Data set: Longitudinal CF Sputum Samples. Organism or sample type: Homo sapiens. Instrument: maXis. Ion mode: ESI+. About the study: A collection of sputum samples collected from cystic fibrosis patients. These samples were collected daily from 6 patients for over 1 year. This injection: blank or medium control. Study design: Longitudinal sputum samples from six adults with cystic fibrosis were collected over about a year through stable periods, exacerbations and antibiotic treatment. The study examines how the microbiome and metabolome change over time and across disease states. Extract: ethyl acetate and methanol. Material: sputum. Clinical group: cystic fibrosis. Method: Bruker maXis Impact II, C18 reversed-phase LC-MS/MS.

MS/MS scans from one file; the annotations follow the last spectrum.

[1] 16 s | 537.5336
* 87.0476 -> 3
* 271.2693 -> 3
* 281.2942 -> 10 (C18H37N2+)
* 282.2357 -> 7
* 282.2796 -> 82 (C18H36NO+)
* 283.2387 -> 4
* 283.2821 -> 15
* 284.2848 -> 3
* 299.3067 -> 31 (C18H39N2O+)
* 300.3144 -> 6
* 508.3365 -> 3
* 518.1292 -> 3
* 535.5104 -> 4
* 537.5364 -> 100 (precursor)
[2] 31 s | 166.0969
* 107.0567 -> 4
* 124.0872 -> 41 (C6H10N3+ loss of C2H2O)
* 125.0760 -> 4
* 148.0872 -> 11 (C8H10N3+ loss of H2O)
* 149.0820 -> 2
* 166.0972 -> 100 (precursor)
[3] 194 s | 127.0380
* 81.0330 -> 4 (C5H5O+ loss of CH2O2)
* 84.9600 -> 13
* 85.0419 -> 3
* 97.0277 -> 3 (C5H5O2+ loss of CH2O)
* 99.0441 -> 6 (C5H7O2+ loss of CO)
* 102.9696 -> 4
* 102.9908 -> 4
* 105.0132 -> 4
* 108.9563 -> 2
* 109.0277 -> 25 (C6H5O2+ loss of H2O)
* 113.0415 -> 3
* 115.9431 -> 2
* 116.0225 -> 5
* 127.0377 -> 100 (precursor)
[4] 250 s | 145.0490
* 84.9607 -> 10
* 85.0261 -> 6
* 86.0715 -> 3
* 97.0272 -> 4 (C5H5O2+ loss of CH4O2)
* 99.0430 -> 15 (C5H7O2+ loss of CH2O2)
* 109.0161 -> 3
* 109.0300 -> 4
* 117.0539 -> 5 (C5H9O3+ loss of CO)
* 122.0204 -> 6
* 127.0388 -> 37 (C6H7O3+ loss of H2O)
* 127.0607 -> 3
* 128.0456 -> 4
* 133.0395 -> 3
* 145.0493 -> 100 (precursor)
[5] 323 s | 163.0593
* 83.0162 -> 6
* 83.0476 -> 11 (C5H7O+ loss of CH4O4)
* 85.0271 -> 15 (C4H5O2+ loss of C2H6O3)
* 97.0267 -> 5 (C5H5O2+ loss of CH6O3)
* 99.0432 -> 42 (C5H7O2+ loss of CH2O2 + H2O)
* 101.0220 -> 5 (C4H5O3+ loss of C2H6O2)
* 103.0377 -> 9 (C4H7O3+ loss of C2H4O2)
* 115.0354 -> 5
* 117.0535 -> 100 (C5H9O3+ loss of CH2O2)
* 118.0599 -> 6
* 127.0368 -> 18
* 135.0678 -> 6
* 145.0484 -> 17 (C6H9O4+ loss of H2O)
* 163.0607 -> 30 (precursor)
[6] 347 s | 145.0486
* 83.0126 -> 4 (C4H3O2+ loss of C2H6O2)
* 84.9569 -> 7
* 85.0277 -> 9 (C4H5O2+ loss of C2H4O2)
* 87.0489 -> 4
* 97.0288 -> 3 (C5H5O2+ loss of CH4O2)
* 99.0432 -> 16 (C5H7O2+ loss of CH2O2)
* 102.9685 -> 4
* 109.0287 -> 3 (C6H5O2+ loss of 2 H2O)
* 117.0548 -> 3 (C5H9O3+ loss of CO)
* 120.9816 -> 4
* 121.9655 -> 4
* 127.0376 -> 44 (C6H7O3+ loss of H2O)
* 128.0384 -> 4
* 145.0477 -> 100 (precursor)
[7] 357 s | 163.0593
* 83.0486 -> 17 (C5H7O+ loss of CH4O4)
* 85.0284 -> 13 (C4H5O2+ loss of C2H6O3)
* 97.0321 -> 7
* 99.0433 -> 30 (C5H7O2+ loss of CH2O2 + H2O)
* 101.0256 -> 5
* 103.0367 -> 5
* 115.0362 -> 8
* 117.0535 -> 100 (C5H9O3+ loss of CH2O2)
* 118.0582 -> 7
* 127.0397 -> 28 (C6H7O3+ loss of 2 H2O)
* 133.0477 -> 5 (C5H9O4+ loss of CH2O)
* 145.0480 -> 34 (C6H9O4+ loss of H2O)
* 147.0646 -> 5
* 163.0595 -> 61 (precursor)
[8] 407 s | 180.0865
* 80.9473 -> 8
* 85.0262 -> 15
* 99.0429 -> 11 (C5H7O2+ loss of CH7NO3)
* 115.0374 -> 6 (C5H7O3+ loss of CH7NO2)
* 117.0548 -> 26 (C5H9O3+ loss of CH5NO2)
* 127.0382 -> 8 (C6H7O3+ loss of 2 H2O + NH3)
* 145.0480 -> 16 (C6H9O4+ loss of H2O + NH3)
* 158.9770 -> 6
* 162.0902 -> 20
* 163.0166 -> 8
* 163.0590 -> 100 (C6H11O5+ loss of NH3)
* 164.0671 -> 12
* 175.0406 -> 7
* 180.0854 -> 74 (precursor)
[9] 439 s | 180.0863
* 85.0238 -> 6
* 97.0278 -> 10 (C5H5O2+ loss of CH9NO3)
* 99.0397 -> 6
* 106.9857 -> 6
* 117.0546 -> 34 (C5H9O3+ loss of CH5NO2)
* 127.0360 -> 6
* 135.0629 -> 8
* 138.0896 -> 6
* 145.0512 -> 46
* 162.0814 -> 11
* 163.0602 -> 100 (C6H11O5+ loss of NH3)
* 164.0604 -> 12
* 178.0806 -> 7
* 180.0867 -> 44
[10] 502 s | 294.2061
* 84.9575 -> 11
* 107.0600 -> 15
* 125.0608 -> 9 (C7H9O2+)
* 130.0782 -> 9
* 141.1645 -> 8 (C10H21+)
* 145.0446 -> 9
* 161.0976 -> 9
* 187.0328 -> 10
* 193.1345 -> 10
* 203.1035 -> 18
* 221.1187 -> 100 (C13H17O3+ loss of C4H11N)
* 275.2366 -> 9
* 277.1708 -> 14
* 294.2022 -> 9 (precursor)
[11] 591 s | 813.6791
* 125.0004 -> 5 (C2H6O4P+)
* 184.0718 -> 100 (C5H15NO4P+)
* 185.0774 -> 8
* 208.0002 -> 8 (C5H7NO6P+)
* 605.5474 -> 5
* 633.5960 -> 3
* 810.5918 -> 5
* 811.6683 -> 4
* 813.6794 -> 23 (precursor)
[12] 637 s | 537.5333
* 256.2635 -> 5 (C16H34NO+)
* 281.2925 -> 19 (C18H37N2+)
* 282.2787 -> 91 (C18H36NO+)
* 283.2817 -> 14
* 284.2824 -> 3
* 285.3017 -> 3
* 299.3057 -> 21 (C18H39N2O+)
* 310.3120 -> 6 (C20H40NO+)
* 534.5023 -> 12
* 535.5109 -> 8
* 537.5353 -> 100 (precursor)
[13] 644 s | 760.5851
* 175.1328 -> 6 (C9H19O3+)
* 184.0720 -> 100 (C5H15NO4P+)
* 185.0743 -> 10
* 186.0799 -> 6
* 282.2736 -> 10
* 313.2794 -> 5
* 339.2915 -> 5
* 575.5090 -> 5
* 577.5130 -> 18
* 616.5718 -> 5
* 757.5530 -> 6
* 758.5424 -> 10
* 758.5917 -> 11
* 760.5864 -> 46 (precursor)
[14] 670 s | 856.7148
* 117.0911 -> 4
* 184.0731 -> 100 (C5H15NO4P+)
* 185.0740 -> 3
* 577.5128 -> 5
* 853.6874 -> 3
* 854.7063 -> 17
* 856.7173 -> 15 (precursor)
[15] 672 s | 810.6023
* 117.0874 -> 8
* 124.9945 -> 4
* 175.1282 -> 3
* 184.0730 -> 100 (C5H15NO4P+)
* 233.1720 -> 3
* 603.5302 -> 6
* 604.5359 -> 5 (C35H75NO4P+)
* 605.5459 -> 4
* 807.5557 -> 4
* 810.5992 -> 13 (precursor)
[16] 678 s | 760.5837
* 117.0894 -> 4 (C6H13O2+)
* 184.0720 -> 100 (C5H15NO4P+)
* 185.0754 -> 6
* 233.1741 -> 4
* 339.2853 -> 6 (C21H39O3+)
* 575.5030 -> 5 (C37H67O4+)
* 577.5139 -> 14
* 578.5253 -> 8
* 757.5179 -> 3
* 757.5782 -> 5
* 758.5782 -> 8
* 760.5820 -> 33 (precursor)
[17] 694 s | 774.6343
* 175.1301 -> 3
* 184.0716 -> 100 (C5H15NO4P+)
* 185.0731 -> 4
* 233.1714 -> 5
* 339.2890 -> 4 (C21H39O3+)
* 770.5944 -> 3
* 771.6141 -> 6
* 772.6052 -> 10
* 774.6363 -> 27 (precursor)
[18] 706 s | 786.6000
* 184.0728 -> 100 (C5H15NO4P+)
* 185.0753 -> 6
* 265.2486 -> 4
* 341.3003 -> 3
* 352.2841 -> 6 (C21H38NO3+)
* 603.5353 -> 17 (C39H71O4+)
* 604.5400 -> 13
* 605.5499 -> 78 (C39H73O4+)
* 606.5524 -> 14
* 783.5848 -> 4
* 784.6157 -> 4
* 786.5997 -> 27 (precursor)
[19] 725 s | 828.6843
* 117.0893 -> 10 (C6H13O2+)
* 124.9991 -> 4 (C2H6O4P+)
* 175.1335 -> 7 (C9H19O3+)
* 184.0729 -> 100 (C5H15NO4P+)
* 185.0716 -> 6
* 233.1730 -> 10 (C12H25O4+)
* 291.2187 -> 4
* 825.6624 -> 4
* 825.9636 -> 3
* 826.6724 -> 11
* 828.6835 -> 11 (precursor)
[20] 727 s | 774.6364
* 184.0727 -> 100 (C5H15NO4P+)
* 185.0778 -> 4
* 299.0576 -> 3
* 355.0706 -> 4
* 371.0994 -> 3
* 772.6174 -> 12
* 774.6373 -> 27 (precursor)

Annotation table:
1 (537.5336): Ion C34H69N2O2+, likely [M+H]+ of C34H68N2O2; structure open. Likely class: Fatty Acyls. Estimated probability 0.96.
Ranked candidates for C34H68N2O2 [M+H]+: N-[2-(hexadecanoylamino)ethyl]hexadecanamide, CCCCCCCCCCCCCCCC(=O)NCCNC(=O)CCCCCCCCCCCCCCC (0.38) | other (0.62)
2 (166.0969): Ion C8H12N3O+, likely [M+H]+ of C8H11N3O; structure open. Likely class: Organonitrogen compounds. Estimated probability 0.95.
Ranked candidates for C8H11N3O [M+H]+: N-(4,6-dimethylpyrimidin-2-yl)acetamide, CC(=O)Nc1nc(C)cc(C)n1 (0.05) | N-(2,5-dimethylpyrimidin-4-yl)acetamide, CC(=O)Nc1nc(C)ncc1C (in silico) (0.05) | other (0.90)
3 (127.0380): Ion formula C6H7O3+; adduct and structure open.
4 (145.0490): Ion formula C6H9O4+; adduct and structure open.
5 (163.0593): Ion formula C6H11O5+; adduct and structure open. Estimated probability 1.00.
6 (145.0486): Ion formula C6H9O4+; adduct and structure open. Estimated probability 1.00.
7 (163.0593): Ion formula C6H11O5+; adduct and structure open. Estimated probability 1.00.
8 (180.0865): Ion C6H14NO5+, likely [M+NH4]+ of C6H10O5; structure open.
Ranked candidates for C6H10O5 [M+NH4]+: 1,6-anhydro-b-glucose, OC1C2COC(O2)C(O)C1O (0.07) | 1,5-Anhydro-fructose, O=C1COC(CO)C(O)C1O (0.07) | 3,4,5-trihydroxy-6-methyloxan-2-one, CC1OC(=O)C(O)C(O)C1O (0.07) | 3,4,5-trihydroxy-3-methyloxan-2-one, CC1(O)C(=O)OCC(O)C1O (0.03) | other (0.76)
9 (180.0863): Ion formula C6H14NO5+; adduct and structure open. Another ion of the same compound would help confirm this.
10 (294.2061): Ion formula C17H28NO3+; adduct and structure open. Estimated probability 0.94.
11 (813.6791): Fragments are those of a sphingomyelin. Mass fits SM 42:2;O2, C47H93N2O6P, as [M+H]+.
12 (537.5333): Ion C34H69N2O2+, likely [M+H]+ of C34H68N2O2; structure open. Likely class: Fatty Acyls. Estimated probability 0.95.
Ranked candidates for C34H68N2O2 [M+H]+: N-[2-(hexadecanoylamino)ethyl]hexadecanamide, CCCCCCCCCCCCCCCC(=O)NCCNC(=O)CCCCCCCCCCCCCCC (0.38) | other (0.62)
13 (760.5851): Lipid: PC 34:1 (C42H82NO8P, [M+H]+). Only the total of carbons and double bonds is known.
14 (856.7148): [M+H]+ of PC O-42:2, C50H98NO7P (rule-based lipid annotation).
15 (810.6023): Level 3: PC 38:4 | C46H84NO8P | [M+H]+.
16 (760.5837): PC 34:1, C42H82NO8P, [M+H]+; phosphatidylcholine by its class-specific fragments. Sum composition; the individual chains are not resolved.
17 (774.6343): ether phosphatidylcholine; PC O-36:1; C44H88NO7P; [M+H]+.
18 (786.6000): PC 36:2, C44H84NO8P, [M+H]+; phosphatidylcholine by its class-specific fragments.
19 (828.6843): ether phosphatidylcholine; PC O-40:2; C48H94NO7P; [M+H]+.
20 (774.6364): Lipid: PC O-36:1 (C44H88NO7P, [M+H]+).
